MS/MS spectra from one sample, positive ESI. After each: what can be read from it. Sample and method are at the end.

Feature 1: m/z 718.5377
83.0841 9 C6H11+
95.0847 9 C7H11+
109.1017 12 C8H13+
113.1037 11
121.1030 9
137.1310 14 C10H17+
239.2344 20 C16H31O+
257.0354 13
265.2555 18
311.2587 11 C19H35O3+
352.9837 9
377.9868 9
461.2446 9
507.7441 10
528.9652 9
575.5023 32 C37H67O4+ loss of C2H10NO4P
576.4995 22 C36H66NO4+ loss of C3H11O4P
577.5197 100 C37H69O4+ loss of C2H8NO4P
578.5228 31
579.5256 11
608.9171 10
673.4746 10 C37H70O8P+ loss of C2H7N
Annotation: [M+H]+ of PE 34:1, C39H76NO8P (rule-based lipid annotation). Sum composition; the individual chains are not resolved. tR 461 s.

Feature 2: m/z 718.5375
95.0818 6
97.0987 10
121.1008 6 C9H13+
123.1174 6 C9H15+
136.1179 7
195.0376 7
214.1459 7
224.2105 6
265.1198 6
265.2513 14 C18H33O+
282.2842 11
313.2729 11 C19H37O3+
319.0011 7
339.3053 6 C25H39+
410.8305 6
518.8325 6
523.4691 7 C33H63O4+ loss of C6H14NO4P
539.2240 6
575.5045 44 C37H67O4+ loss of C2H10NO4P
576.5047 15 C33H71NO4P+ loss of C6H6O4
577.5165 100 C37H69O4+ loss of C2H8NO4P
578.5186 35
Annotation: Fragments are those of a phosphatidylethanolamine. Mass fits PE 34:1, C39H76NO8P, as [M+H]+. tR 493 s.

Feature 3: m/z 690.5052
90.9747 15
95.0846 15 C7H11+
109.0992 17
121.1070 16
124.1182 16
136.1152 15
151.1529 18
203.0607 15
212.2151 16
239.2404 27
240.2385 25
280.2708 16
282.2726 14
311.2571 25 C19H35O3+
406.8700 16
418.2685 17 C21H41NO5P+
549.4863 100 C35H65O4+ loss of C2H8NO4P
550.4824 52 C34H64NO4+ loss of C3H9O4P
551.3472 15
551.5054 69 C35H67O4+ loss of C2H6NO4P
552.5059 46
553.2580 15
Annotation: [M+H]+ of PE 32:1, C37H72NO8P (rule-based lipid annotation). Sum composition; the individual chains are not resolved. tR 517 s.

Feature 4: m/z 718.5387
83.0859 13 C6H11+
95.0850 13 C7H11+
97.1006 10 C7H13+
140.0609 10
151.1533 11
158.1190 11
195.0045 20 C5H8O6P+
233.1745 12 C12H25O4+
237.2323 11
247.2477 11
261.1887 12
265.2580 11
270.9125 11
283.2745 11
575.5051 39 C37H67O4+ loss of C2H10NO4P
576.5070 28 C33H71NO4P+ loss of C6H6O4
577.5173 100 C37H69O4+ loss of C2H8NO4P
578.5208 38
580.5327 18
580.5679 11
647.4463 11
715.0270 15
Annotation: Fragments are those of a phosphatidylethanolamine. Mass fits PE 34:1, C39H76NO8P, as [M+H]+. tR 618 s.

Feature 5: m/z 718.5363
135.1165 14 C10H15+
158.9628 23
174.9371 14
176.0652 11
218.9197 11
226.9512 37
270.9714 13
280.2647 13 C18H34NO+
282.2784 12 C18H36NO+
298.9671 11
316.8884 13
320.8607 12
339.3109 12
341.2948 11
354.9097 11
378.8584 11
430.9348 12
447.9151 12
575.5084 23
576.5099 15 C33H71NO4P+ loss of C6H6O4
577.5223 100
578.5188 24
Annotation: phosphatidylethanolamine; PE 34:1; C39H76NO8P; [M+H]+. Only the total of carbons and double bonds is known. tR 789 s.

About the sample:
Acquired on: maXis
Study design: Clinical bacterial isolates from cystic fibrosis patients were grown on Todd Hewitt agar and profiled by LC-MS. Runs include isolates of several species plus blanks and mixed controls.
Sample: run type: blank
Dataset: CF Strains Todd Hewitt Agar
Repository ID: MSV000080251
